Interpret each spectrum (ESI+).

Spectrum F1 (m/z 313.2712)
95.085	42.0 [C7H11+]
97.101	13.6 [C7H13+]
103.075	7.2 [C5H11O2+]
109.100	27.2 [C8H13+]
111.116	3.3 [C8H15+]
117.090	3.2 [C6H13O2+]
121.100	1.9 [C9H13+]
123.116	13.5 [C9H15+]
125.095	1.4
131.106	1.7
135.116	1.8 [C10H15+]
137.131	5.2 [C10H17+]
149.131	1.6
151.147	1.7 [C11H19+]
159.137	1.4
173.153	1.4
187.168	1.5
221.225	1.3
239.235	4.7 [C16H31O+]
257.245	19.4 [C16H33O2+]
268.262	2.6
313.271	100.0 [C19H37O3+ (precursor)]
Call: Ion formula C19H37O3+; adduct and structure open. (p = 1.00). Observed at 21.8 min.

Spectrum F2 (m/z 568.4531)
104.070	2.8 [C4H10NO2+]
109.100	1.2
139.074	1.5 [C8H11O2+]
149.131	0.9
151.147	1.4 [C11H19+]
167.142	1.1
181.085	1.3 [C10H13O3+]
195.136	30.1 [C12H19O2+]
225.110	8.6 [C12H17O4+]
281.172	21.2 [C16H25O4+]
309.204	2.1 [C18H29O4+]
310.199	0.9
324.215	1.0
340.209	1.0
358.219	16.9 [C18H32NO6+]
386.250	1.0
520.432	2.1 [C32H58NO4+]
550.444	2.6 [C33H60NO5+]
568.452	100.0 [C33H62NO6+ (precursor)]
Call: Ion formula probably C33H62NO6+. (p = 0.54). Observed at 22.1 min.

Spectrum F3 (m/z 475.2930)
251.045	5.4 [C12H12O4P+]
307.107	37.2 [C16H20O4P+]
345.158	4.4 [C20H26O3P+]
363.169	100.0 [C20H28O4P+]
401.179	4.1
419.231	68.8 [C24H36O4P+]
475.293	25.8 [C28H44O4P+ (precursor)]
Call: C28H44O4P+; most likely C28H43O4P as [M+H]+. No structure assigned. Likely class: Organic phosphoric acids and derivatives. (p = 0.98). Observed at 22.6 min.
Structure candidates for C28H43O4P [M+H]+, most likely first: bis(2,4-ditert-butylphenyl) hydrogen phosphate, CC(C)(C)c1ccc(OP(=O)(O)Oc2ccc(C(C)(C)C)cc2C(C)(C)C)c(C(C)(C)C)c1: 35%; not listed: 65%

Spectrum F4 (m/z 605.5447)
93.069	7.0 [C7H9+]
95.085	58.7 [C7H11+]
97.100	34.3 [C7H13+]
107.085	7.0 [C8H11+]
109.100	42.9 [C8H13+]
111.116	18.2 [C8H15+]
121.100	26.0 [C9H13+]
123.116	22.5 [C9H15+]
125.131	3.0 [C9H17+]
135.116	26.9 [C10H15+]
137.131	10.1 [C10H17+]
149.131	13.3 [C11H17+]
151.147	6.3 [C11H19+]
153.126	3.9 [C10H17O+]
163.147	4.7 [C12H19+]
165.162	4.7 [C12H21+]
184.072	2.8
247.240	10.9 [C18H31+]
265.251	23.1 [C18H33O+]
267.266	7.5 [C18H35O+]
535.428	4.1
605.545	100.0 [C39H73O4+ (precursor)]
Call: C39H73O4+; most likely C39H74O5 as [M+H-H2O]+. No structure assigned. Likely class: Glycerolipids. (p = 0.95). Observed at 22.8 min.

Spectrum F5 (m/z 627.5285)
91.054	15.6 [C7H7+]
93.069	11.9 [C7H9+]
95.085	35.4 [C7H11+]
97.100	12.6 [C7H13+]
105.069	16.3 [C8H9+]
107.085	8.4 [C8H11+]
109.100	18.5 [C8H13+]
111.116	6.9 [C8H15+]
117.069	7.9 [C9H9+]
119.085	24.2 [C9H11+]
121.100	11.1 [C9H13+]
123.116	11.4 [C9H15+]
131.085	11.0 [C10H11+]
133.100	15.3 [C10H13+]
135.116	6.3 [C10H15+]
145.100	8.1 [C11H13+]
147.116	8.3 [C11H15+]
203.178	15.4 [C15H23+]
269.224	7.6 [C20H29+]
341.302	100.0 [C21H41O3+]
395.312	7.4 [C24H43O4+]
627.531	22.7 [C41H71O4+ (precursor)]
Call: C41H71O4+; most likely C41H72O5 as [M+H-H2O]+. No structure assigned. Likely class: Glycerolipids. (p = 0.95). Observed at 22.8 min.

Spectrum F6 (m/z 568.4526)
104.070	29.8 [C4H10NO2+]
109.100	10.1 [C8H13+]
122.080	4.5 [C4H12NO3+]
139.074	9.6 [C8H11O2+]
149.131	9.1 [C11H17+]
151.147	10.3 [C11H19+]
167.142	7.0 [C11H19O+]
195.136	100.0 [C12H19O2+]
281.172	17.1 [C16H25O4+]
310.199	6.8 [C17H28NO4+]
340.209	4.3 [C18H30NO5+]
354.224	5.9 [C19H32NO5+]
358.219	63.0 [C18H32NO6+]
520.432	3.8
568.452	36.4 [C33H62NO6+ (precursor)]
Call: Ion formula probably C33H62NO6+. (p = 0.54). Observed at 23.1 min.

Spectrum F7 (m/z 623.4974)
91.054	41.7 [C7H7+]
93.069	45.7 [C7H9+]
95.085	86.8 [C7H11+]
97.100	24.9 [C7H13+]
105.069	33.3 [C8H9+]
107.085	32.9 [C8H11+]
109.100	47.8 [C8H13+]
117.069	28.1 [C9H9+]
119.085	43.0 [C9H11+]
121.100	46.1 [C9H13+]
123.116	22.4 [C9H15+]
131.084	46.9 [C10H11+]
133.100	29.4 [C10H13+]
135.116	38.7 [C10H15+]
145.100	27.9 [C11H13+]
149.131	24.5 [C11H17+]
159.115	20.5 [C12H15+]
337.271	24.8 [C21H37O3+]
339.287	100.0 [C21H39O3+]
340.002	88.4
341.005	34.2
623.501	46.1 [C41H67O4+ (precursor)]
Call: C41H67O4+; most likely C41H68O5 as [M+H-H2O]+. No structure assigned. Likely class: Glycerolipids. (p = 0.94). Observed at 23.4 min.

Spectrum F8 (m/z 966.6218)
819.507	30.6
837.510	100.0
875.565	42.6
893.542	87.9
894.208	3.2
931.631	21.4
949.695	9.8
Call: Not annotated. Observed at 23.7 min.

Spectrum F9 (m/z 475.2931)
251.044	9.1 [C12H12O4P+]
307.107	53.9 [C16H20O4P+]
320.329	4.3
363.169	100.0 [C20H28O4P+]
415.314	10.4
419.230	41.5 [C24H36O4P+]
475.286	11.9
Call: C28H44O4P+; most likely C28H43O4P as [M+H]+. No structure assigned. Likely class: Organic phosphoric acids and derivatives. (p = 0.98). Observed at 23.7 min.
Structure candidates for C28H43O4P [M+H]+, most likely first: bis(2,4-ditert-butylphenyl) hydrogen phosphate, CC(C)(C)c1ccc(OP(=O)(O)Oc2ccc(C(C)(C)C)cc2C(C)(C)C)c(C(C)(C)C)c1: 35%; not listed: 65%

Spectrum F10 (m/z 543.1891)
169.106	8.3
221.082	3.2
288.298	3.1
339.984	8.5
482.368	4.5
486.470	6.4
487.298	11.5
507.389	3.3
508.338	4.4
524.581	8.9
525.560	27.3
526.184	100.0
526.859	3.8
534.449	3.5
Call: Unassigned. Observed at 23.8 min.

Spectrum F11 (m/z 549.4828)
93.069	13.3 [C7H9+]
95.085	100.0 [C7H11+]
97.100	44.7 [C7H13+]
107.085	12.2 [C8H11+]
109.100	63.4 [C8H13+]
111.116	18.9 [C8H15+]
121.100	47.3 [C9H13+]
123.116	38.7 [C9H15+]
133.085	7.5
135.116	39.0 [C10H15+]
137.131	20.4 [C10H17+]
149.131	19.1 [C11H17+]
151.147	7.0 [C11H19+]
153.126	4.3 [C10H17O+]
163.147	6.6 [C12H19+]
165.162	3.3
211.204	4.6 [C14H27O+]
219.209	10.1 [C16H27+]
237.219	21.1 [C16H29O+]
239.235	11.9 [C16H31O+]
265.251	5.1 [C18H33O+]
549.483	80.0 [C35H65O4+ (precursor)]
Call: Ion formula C35H65O4+; adduct and structure open. Likely class: Glycerolipids. (p = 0.99). Observed at 23.9 min.

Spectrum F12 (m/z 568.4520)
104.070	7.2 [C4H10NO2+]
109.100	9.2 [C8H13+]
115.075	3.7
139.074	9.3 [C8H11O2+]
149.131	8.8 [C11H17+]
151.147	11.3 [C11H19+]
167.105	6.8 [C10H15O2+]
167.142	7.2 [C11H19O+]
195.136	100.0 [C12H19O2+]
270.277	6.4 [C17H36NO+]
281.172	20.6 [C16H25O4+]
358.219	11.3 [C18H32NO6+]
520.432	9.4 [C32H58NO4+]
568.452	50.6 [C33H62NO6+ (precursor)]
Call: Ion formula probably C33H62NO6+. (p = 0.54). Observed at 24.1 min.

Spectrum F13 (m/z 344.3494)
106.086	5.5
134.080	3.7
270.277	11.1 [C17H36NO+]
283.261	5.4
288.288	78.8 [C17H38NO2+]
298.272	16.2
344.350	100.0 [C21H46NO2+ (precursor)]
Call: Ion formula C21H46NO2+; adduct and structure open. (p = 0.97). Observed at 24.2 min.

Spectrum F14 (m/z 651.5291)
91.054	49.9 [C7H7+]
93.069	49.0 [C7H9+]
95.085	100.0 [C7H11+]
97.100	30.8 [C7H13+]
105.069	39.8 [C8H9+]
107.085	35.5 [C8H11+]
109.100	57.0 [C8H13+]
117.069	40.2 [C9H9+]
119.085	45.1 [C9H11+]
121.100	56.9 [C9H13+]
123.116	17.2 [C9H15+]
131.084	60.6 [C10H11+]
133.100	30.6 [C10H13+]
135.116	45.1 [C10H15+]
145.100	30.7 [C11H13+]
147.116	17.2 [C11H15+]
149.131	18.5 [C11H17+]
159.115	24.6 [C12H15+]
184.072	27.1 [C9H12O4+•]
201.162	16.7 [C15H21+]
265.251	28.7 [C18H33O+]
651.529	75.6 [C43H71O4+ (precursor)]
Call: C43H71O4+; most likely C43H72O5 as [M+H-H2O]+. No structure assigned. Likely class: Glycerolipids. (p = 0.90). Observed at 24.6 min.

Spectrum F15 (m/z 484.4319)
141.090	3.5 [C8H13O2+]
197.095	4.7
197.152	2.4 [C12H21O2+]
270.277	39.3 [C17H36NO+]
288.287	45.9 [C17H38NO2+]
466.420	1.4
484.432	100.0 [C29H58NO4+ (precursor)]
Call: Ion formula probably C29H58NO4+. (p = 0.82). Observed at 24.7 min.

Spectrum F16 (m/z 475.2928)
251.045	43.7 [C12H12O4P+]
307.107	100.0 [C16H20O4P+]
363.168	74.2 [C20H28O4P+]
419.230	27.5 [C24H36O4P+]
Call: C28H44O4P+; most likely C28H43O4P as [M+H]+. No structure assigned. Likely class: Organic phosphoric acids and derivatives. (p = 0.99). Observed at 24.8 min.
Structure candidates for C28H43O4P [M+H]+, most likely first: bis(2,4-ditert-butylphenyl) hydrogen phosphate, CC(C)(C)c1ccc(OP(=O)(O)Oc2ccc(C(C)(C)C)cc2C(C)(C)C)c(C(C)(C)C)c1: 35%; not listed: 65%

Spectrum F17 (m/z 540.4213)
115.074	1.2
119.085	1.2
167.105	2.2 [C10H15O2+]
195.136	11.1 [C12H19O2+]
212.236	3.7 [C14H30N+]
242.246	6.4 [C15H32NO+]
254.282	1.4 [C17H36N+]
270.277	24.3 [C17H36NO+]
271.280	4.6
281.172	4.6 [C16H25O4+]
288.287	33.7 [C17H38NO2+]
289.291	1.5
298.308	1.2
304.282	1.3
310.199	1.4 [C17H28NO4+]
327.274	1.3
344.277	3.6 [C19H38NO4+]
345.285	15.8
358.219	3.8 [C18H32NO6+]
484.358	1.3
522.411	10.1 [C31H56NO5+]
540.421	100.0 [C31H58NO6+ (precursor)]
Call: Ion formula probably C31H58NO6+. (p = 0.78). Observed at 25.0 min.

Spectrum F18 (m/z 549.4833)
93.069	7.1 [C7H9+]
95.085	61.1 [C7H11+]
97.100	28.3 [C7H13+]
107.085	6.6 [C8H11+]
109.100	41.4 [C8H13+]
111.116	15.3 [C8H15+]
121.100	32.3 [C9H13+]
123.116	30.7 [C9H15+]
135.116	33.5 [C10H15+]
137.131	17.3 [C10H17+]
139.111	4.8 [C9H15O+]
149.131	14.5 [C11H17+]
151.147	5.9 [C11H19+]
163.147	5.6 [C12H19+]
211.204	4.5 [C14H27O+]
219.209	13.3 [C16H27+]
237.219	15.3 [C16H29O+]
239.235	9.4 [C16H31O+]
265.250	5.3 [C18H33O+]
460.947	6.8
513.385	6.7
549.483	100.0 [C35H65O4+ (precursor)]
Call: C35H65O4+; most likely C35H66O5 as [M+H-H2O]+. No structure assigned. Likely class: Glycerolipids. (p = 0.92). Observed at 25.1 min.

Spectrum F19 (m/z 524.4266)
104.106	0.7 [C5H14NO+]
184.072	0.9
195.136	4.5 [C12H19O2+]
270.277	11.5 [C17H36NO+]
281.172	2.1 [C16H25O4+]
342.225	1.4 [C18H32NO5+]
506.416	12.6 [C31H56NO4+]
524.426	100.0 [C31H58NO5+ (precursor)]
Call: Ion formula probably C31H58NO5+. (p = 0.60). Observed at 25.3 min.

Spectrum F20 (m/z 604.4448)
93.069	20.0 [C7H9+]
95.085	100.0 [C7H11+]
96.088	14.2
97.100	50.6 [C7H13+]
104.106	25.5 [C5H14NO+]
107.085	20.7 [C8H11+]
109.100	57.3 [C8H13+]
110.104	8.4
111.116	15.7 [C8H15+]
121.100	43.8 [C9H13+]
122.103	6.3
123.116	23.0 [C9H15+]
135.116	40.0 [C10H15+]
136.119	6.5
137.131	4.7 [C10H17+]
149.131	16.4 [C11H17+]
151.147	5.9 [C11H19+]
163.146	6.9 [C12H19+]
165.162	5.0 [C12H21+]
184.072	54.8
247.242	6.3 [C15H32FO+]
265.250	9.2 [C18H33O+]
Call: Best formula C33H55F2N7O as [M+H]+; not identified further. Observed at 25.7 min.

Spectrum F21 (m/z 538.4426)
270.277	10.8 [C17H36NO+]
295.188	6.5 [C17H27O4+]
338.230	2.9 [C19H32NO4+]
356.240	3.5 [C19H34NO5+]
520.432	30.5 [C32H58NO4+]
538.442	100.0 [C32H60NO5+ (precursor)]
Call: Ion formula probably C32H60NO5+. (p = 0.88). Observed at 25.7 min.

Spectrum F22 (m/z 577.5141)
93.069	7.4 [C7H9+]
95.085	70.7 [C7H11+]
97.100	30.2 [C7H13+]
107.085	8.2 [C8H11+]
109.100	46.9 [C8H13+]
111.116	15.8 [C8H15+]
121.100	25.8 [C9H13+]
123.116	22.3 [C9H15+]
125.131	4.0 [C9H17+]
135.116	28.0 [C10H15+]
137.131	10.0 [C10H17+]
149.131	13.2 [C11H17+]
151.147	6.8 [C11H19+]
153.126	3.1 [C10H17O+]
163.147	4.9 [C12H19+]
165.162	5.2 [C12H21+]
221.225	3.2 [C16H29+]
239.235	12.8 [C16H31O+]
247.240	7.7 [C18H31+]
265.250	22.1 [C18H33O+]
577.514	100.0 [C37H69O4+ (precursor)]
Call: Ion formula C37H69O4+; adduct and structure open. Likely class: Glycerolipids. (p = 1.00). Observed at 25.8 min.

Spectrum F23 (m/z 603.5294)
93.069	14.9 [C7H9+]
95.085	82.5 [C7H11+]
97.100	41.8 [C7H13+]
99.080	3.4 [C6H11O+]
107.085	15.1 [C8H11+]
109.100	57.4 [C8H13+]
111.080	4.4 [C7H11O+]
111.116	23.4 [C8H15+]
113.095	5.5 [C7H13O+]
121.100	47.5 [C9H13+]
123.116	23.8 [C9H15+]
135.116	49.3 [C10H15+]
137.131	9.2 [C10H17+]
149.131	27.8 [C11H17+]
151.147	9.7 [C11H19+]
163.147	13.0 [C12H19+]
165.162	7.7 [C12H21+]
177.162	6.4 [C13H21+]
191.178	3.9 [C14H23+]
247.240	21.3 [C18H31+]
265.250	53.2 [C18H33O+]
603.530	100.0 [C39H71O4+ (precursor)]
Call: C39H71O4+; most likely C39H72O5 as [M+H-H2O]+. No structure assigned. (p = 0.96). Observed at 25.8 min.

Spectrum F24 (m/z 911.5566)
119.085	5.0 [C9H11+]
184.073	6.2
185.131	6.1 [C14H17+]
197.130	6.3
199.146	5.5 [C15H19+]
209.131	4.5 [C16H17+]
211.147	7.7 [C16H19+]
213.163	7.7 [C16H21+]
227.179	5.0
251.175	4.9 [C12H28O3P+]
259.167	7.8 [C17H23O2+]
269.225	19.1 [C20H29+]
283.016	12.2
283.239	6.8 [C21H31+]
293.224	28.0 [C22H29+]
311.235	56.2 [C22H31O+]
327.237	4.7
341.302	100.0 [C21H41O3+]
367.260	84.5 [C25H35O2+]
385.272	9.6 [C25H37O3+]
651.529	37.6
669.540	11.0
Call: C49H84O13P+; most likely C49H83O13P as [M+H]+. No structure assigned. Likely class: Glycerophospholipids. (p = 0.91). Observed at 25.8 min.

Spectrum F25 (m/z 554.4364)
212.235	3.7 [C14H30N+]
270.277	16.7 [C17H36NO+]
288.287	54.6 [C17H38NO2+]
314.267	2.1
344.276	13.5 [C19H38NO4+]
345.284	21.3
372.235	3.3 [C19H34NO6+]
428.297	2.4 [C23H42NO6+]
536.426	11.3 [C32H58NO5+]
554.437	100.0 [C32H60NO6+ (precursor)]
Call: Ion formula probably C32H60NO6+. (p = 0.82). Observed at 26.0 min.

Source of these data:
Organism or sample type: Homo sapiens
Instrument: LTQ Orbitrap Velos
Study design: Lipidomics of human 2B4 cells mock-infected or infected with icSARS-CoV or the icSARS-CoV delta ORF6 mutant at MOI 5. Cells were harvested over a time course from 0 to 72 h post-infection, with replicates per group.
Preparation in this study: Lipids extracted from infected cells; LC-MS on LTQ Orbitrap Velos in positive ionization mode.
Material: cells
Method: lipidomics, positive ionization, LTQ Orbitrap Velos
Dose: MOI 5
Treatment: mock infection
Strain: 2B4
Time: 24 h post-infection
Study: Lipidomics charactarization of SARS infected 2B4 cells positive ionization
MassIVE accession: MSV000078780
